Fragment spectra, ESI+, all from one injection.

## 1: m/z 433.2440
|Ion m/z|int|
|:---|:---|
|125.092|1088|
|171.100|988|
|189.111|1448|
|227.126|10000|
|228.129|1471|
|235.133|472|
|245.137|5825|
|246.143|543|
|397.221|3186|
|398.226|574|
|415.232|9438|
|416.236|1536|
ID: Best ion formula, uncertain: C21H37O9+. It comes off at 209 s.
Assigned peaks: 415.232: C21H35O8+ loss of H2O; 397.221: C21H33O7+ loss of 2 H2O; 245.137: C12H21O5+; 235.133: C14H19O3+; 227.126: C12H19O4+; 189.111: C9H17O4+; 171.100: C9H15O3+

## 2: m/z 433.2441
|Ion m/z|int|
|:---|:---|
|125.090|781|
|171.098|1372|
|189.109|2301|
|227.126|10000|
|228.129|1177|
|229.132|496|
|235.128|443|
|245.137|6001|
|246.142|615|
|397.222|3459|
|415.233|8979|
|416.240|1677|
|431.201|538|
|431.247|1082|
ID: Best ion formula, uncertain: C21H37O9+. It comes off at 210 s.
Assigned peaks: 415.233: C21H35O8+ loss of H2O; 397.222: C21H33O7+ loss of 2 H2O; 245.137: C12H21O5+; 227.126: C12H19O4+

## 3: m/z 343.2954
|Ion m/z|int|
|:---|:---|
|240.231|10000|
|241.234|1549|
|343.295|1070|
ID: Ion formula C19H39N2O3+; adduct and structure open. Likely class: Carboxylic acids and derivatives. (p = 1.00). It comes off at 220 s.
Assigned peaks: 343.295: C19H39N2O3+ precursor; 240.231: C15H30NO+

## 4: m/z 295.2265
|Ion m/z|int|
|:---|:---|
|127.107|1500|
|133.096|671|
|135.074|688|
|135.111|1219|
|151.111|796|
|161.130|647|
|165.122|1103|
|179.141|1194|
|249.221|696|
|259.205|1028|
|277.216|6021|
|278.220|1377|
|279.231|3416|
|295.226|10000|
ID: Ion formula C18H31O3+; adduct and structure open. Likely class: Fatty Acyls. (p = 0.99). It comes off at 244 s.
Candidates for C18H30O3 [M+H]+, with the chance of each: 0.07 8-(5-hexylfuran-2-yl)octanoic acid, CCCCCCc1ccc(CCCCCCCC(=O)O)o1; 0.04 5-pentyl-2-furannonanoic acid, CCCCCc1ccc(CCCCCCCCC(=O)O)o1; 0.89 something else
Assigned peaks: 295.226: C18H31O3+ precursor; 277.216: C18H29O2+ loss of H2O; 259.205: C18H27O+ loss of 2 H2O; 249.221: C17H29O+ loss of CH2O2; 179.141: C12H19O+; 161.130: C12H17+; 151.111: C10H15O+

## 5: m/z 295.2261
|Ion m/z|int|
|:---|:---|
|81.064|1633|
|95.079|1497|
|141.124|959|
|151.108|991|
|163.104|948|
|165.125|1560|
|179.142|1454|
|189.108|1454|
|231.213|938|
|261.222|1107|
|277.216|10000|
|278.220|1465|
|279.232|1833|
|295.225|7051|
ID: Ion formula C18H31O3+; adduct and structure open. (p = 1.00). It comes off at 245 s.
Assigned peaks: 295.225: C18H31O3+ precursor; 277.216: C18H29O2+ loss of H2O; 179.142: C12H19O+

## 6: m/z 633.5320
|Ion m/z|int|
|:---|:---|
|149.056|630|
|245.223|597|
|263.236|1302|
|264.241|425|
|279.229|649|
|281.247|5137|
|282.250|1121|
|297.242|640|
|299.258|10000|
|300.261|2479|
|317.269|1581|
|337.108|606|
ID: Ion formula C36H73O8+; adduct and structure open. (p = 1.00). It comes off at 255 s.
Assigned peaks: 317.269: C18H37O4+; 299.258: C18H35O3+; 297.242: C18H33O3+; 281.247: C18H33O2+; 279.229: C18H31O2+; 263.236: C18H31O+

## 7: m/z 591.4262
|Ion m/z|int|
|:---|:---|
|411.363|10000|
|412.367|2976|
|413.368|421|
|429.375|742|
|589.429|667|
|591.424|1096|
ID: C35H59O7+; most likely C35H58O7 as [M+H]+. No structure assigned. (p = 0.95). It comes off at 315 s.
Candidates for C35H58O7 [M+H]+, with the chance of each: 0.47 CCC(CCC(C)C1CCC2C3C(=O)C=C4CC(OC5OC(CO)C(O)C(O)C5O)CCC4(C)C3CCC12C)C(C)C; 0.53 something else
Assigned peaks: 591.424: C35H59O7+ precursor; 429.375: C29H49O2+; 411.363: C29H47O+

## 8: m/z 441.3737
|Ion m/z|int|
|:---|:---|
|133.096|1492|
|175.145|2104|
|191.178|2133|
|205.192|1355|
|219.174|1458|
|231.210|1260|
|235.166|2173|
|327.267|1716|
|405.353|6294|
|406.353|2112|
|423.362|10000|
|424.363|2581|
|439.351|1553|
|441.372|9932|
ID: Ion formula C30H49O2+; adduct and structure open. (p = 1.00). It comes off at 329 s.
Assigned peaks: 441.372: C30H49O2+ precursor; 423.362: C30H47O+ loss of H2O; 405.353: C30H45+ loss of 2 H2O; 327.267: C23H35O+; 235.166: C15H23O2+; 231.210: C17H27+; 219.174: C15H23O+; 205.192: C15H25+; 191.178: C14H23+

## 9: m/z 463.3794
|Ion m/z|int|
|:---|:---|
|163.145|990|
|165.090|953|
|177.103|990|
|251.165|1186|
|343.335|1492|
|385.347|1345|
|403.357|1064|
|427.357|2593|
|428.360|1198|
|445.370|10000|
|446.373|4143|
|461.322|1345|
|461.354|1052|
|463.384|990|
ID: Best ion formula, uncertain: C29H51O4+. (p = 0.79). It comes off at 336 s.
Assigned peaks: 445.370: C29H49O3+ loss of H2O; 427.357: C29H47O2+ loss of 2 H2O; 403.357: C27H47O2+ loss of C2H4O2; 385.347: C27H45O+ loss of C2H6O3; 343.335: C25H43+; 251.165: C15H23O3+; 165.090: C10H13O2+

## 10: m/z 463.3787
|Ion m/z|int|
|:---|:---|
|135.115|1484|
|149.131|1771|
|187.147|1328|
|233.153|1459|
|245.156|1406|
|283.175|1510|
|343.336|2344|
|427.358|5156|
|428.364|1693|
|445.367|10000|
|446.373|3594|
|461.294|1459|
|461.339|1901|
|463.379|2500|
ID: Ion formula C29H51O4+; adduct and structure open. (p = 0.91). It comes off at 337 s.
Assigned peaks: 463.379: C29H51O4+ precursor; 445.367: C29H49O3+ loss of H2O; 427.358: C29H47O2+ loss of 2 H2O; 343.336: C25H43+; 233.153: C15H21O2+; 187.147: C14H19+; 149.131: C11H17+; 135.115: C10H15+

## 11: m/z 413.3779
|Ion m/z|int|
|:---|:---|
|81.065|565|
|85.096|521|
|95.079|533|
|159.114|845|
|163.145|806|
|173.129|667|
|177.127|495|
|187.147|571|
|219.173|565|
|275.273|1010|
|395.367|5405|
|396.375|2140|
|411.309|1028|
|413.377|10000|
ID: Ion formula C29H49O+; adduct and structure open. (p = 0.98). It comes off at 339 s.
Candidates for C29H48O [M+H]+, with the chance of each: 0.20 4,4-dimethyl-8,14-cholestadien-3beta-ol, CC(C)CCCC(C)C1CC=C2C3=C(CCC21C)C1(C)CCC(O)C(C)(C)C1CC3; 0.04 C=C1CC(C)(C)C(O)CC1=CC=C1CCCC2(C)C1CCC2C(C)CCCC(C)C; 0.03 CC(C)CCCC(C)C1CCC2C3=CC=C4CCC(O)CCC4(C)C(CCC21C)C3; 0.73 something else
Assigned peaks: 395.367: C29H47+ loss of H2O; 275.273: C20H35+; 219.173: C15H23O+; 187.147: C14H19+; 177.127: C12H17O+

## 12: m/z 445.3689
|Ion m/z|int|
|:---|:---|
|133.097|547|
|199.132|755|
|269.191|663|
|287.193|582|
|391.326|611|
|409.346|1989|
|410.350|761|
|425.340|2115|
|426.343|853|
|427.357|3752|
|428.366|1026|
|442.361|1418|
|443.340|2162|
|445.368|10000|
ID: Ion formula C29H49O3+; adduct and structure open. (p = 0.92). It comes off at 341 s.
Assigned peaks: 445.368: C29H49O3+ precursor; 427.357: C29H47O2+ loss of H2O; 409.346: C29H45O+ loss of 2 H2O; 199.132: C11H19O3+

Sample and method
Sample origin: Homo sapiens
Acquired on: maXis
Clinical group: healthy
Material: skin
Data set: DrugMetabolism
Accession: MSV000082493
